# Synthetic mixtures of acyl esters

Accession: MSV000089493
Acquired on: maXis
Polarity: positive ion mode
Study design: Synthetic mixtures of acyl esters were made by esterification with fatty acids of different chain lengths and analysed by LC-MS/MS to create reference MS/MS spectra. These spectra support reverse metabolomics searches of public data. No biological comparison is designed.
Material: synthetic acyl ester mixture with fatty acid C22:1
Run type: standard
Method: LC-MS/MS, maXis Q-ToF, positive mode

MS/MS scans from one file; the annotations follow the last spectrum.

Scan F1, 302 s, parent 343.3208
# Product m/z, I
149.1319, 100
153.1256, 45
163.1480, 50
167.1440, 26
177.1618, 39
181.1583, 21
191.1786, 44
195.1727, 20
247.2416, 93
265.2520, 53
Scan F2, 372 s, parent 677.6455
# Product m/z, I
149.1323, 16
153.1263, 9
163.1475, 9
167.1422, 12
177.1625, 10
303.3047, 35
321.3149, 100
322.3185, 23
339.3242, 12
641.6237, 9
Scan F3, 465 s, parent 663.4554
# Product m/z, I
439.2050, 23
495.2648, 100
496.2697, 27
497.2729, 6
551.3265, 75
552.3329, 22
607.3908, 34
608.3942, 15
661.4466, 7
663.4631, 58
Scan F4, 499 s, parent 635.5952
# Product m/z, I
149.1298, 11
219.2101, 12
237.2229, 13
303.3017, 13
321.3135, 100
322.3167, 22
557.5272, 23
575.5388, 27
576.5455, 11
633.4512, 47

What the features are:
F1 (343.3208): Ion C21H43O3+, likely [M+H]+ of C21H42O3; structure open. Likely class: Fatty Acyls.
Peak formulas, by exact mass: 265.2520 C18H33O+ (C3H10O2 lost); 247.2416 C18H31+ (C3H12O3 lost); 181.1583 C12H21O+; 163.1480 C12H19+; 149.1319 C11H17+
F2 (677.6455): Ion formula probably C44H85O4+.
Peak formulas, by exact mass: 641.6237 C44H81O2+ (2 H2O lost); 339.3242 C22H43O2+; 321.3149 C22H41O+; 303.3047 C22H39+; 177.1625 C13H21+; 167.1422 C11H19O+; 163.1475 C12H19+; 153.1263 C10H17O+; 149.1323 C11H17+
F3 (663.4554): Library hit: Tris(2,4-di-tert-butylphenyl)phosphate; C42H63O4P; [M+H]+; CC(C)(C)c1ccc(OP(=O)(Oc2ccc(C(C)(C)C)cc2C(C)(C)C)Oc2ccc(C(C)(C)C)cc2C(C)(C)C)c(C(C)(C)C)c1. Stereochemistry is not determined. Compound class: Organic acids and derivatives > Organic phosphoric acids and derivatives.
Peak formulas, by exact mass: 607.3908 C38H56O4P+ (C4H8 lost); 552.3329 C34H49O4P+•; 551.3265 C34H48O4P+; 495.2648 C30H40O4P+
F4 (635.5952): The ion is C41H79O4+. Likely class: Fatty Acyls.
Peak formulas, by exact mass: 575.5388 C38H71O3+ (C3H8O lost); 557.5272 C38H69O2+ (C3H10O2 lost); 321.3135 C22H41O+; 219.2101 C16H27+
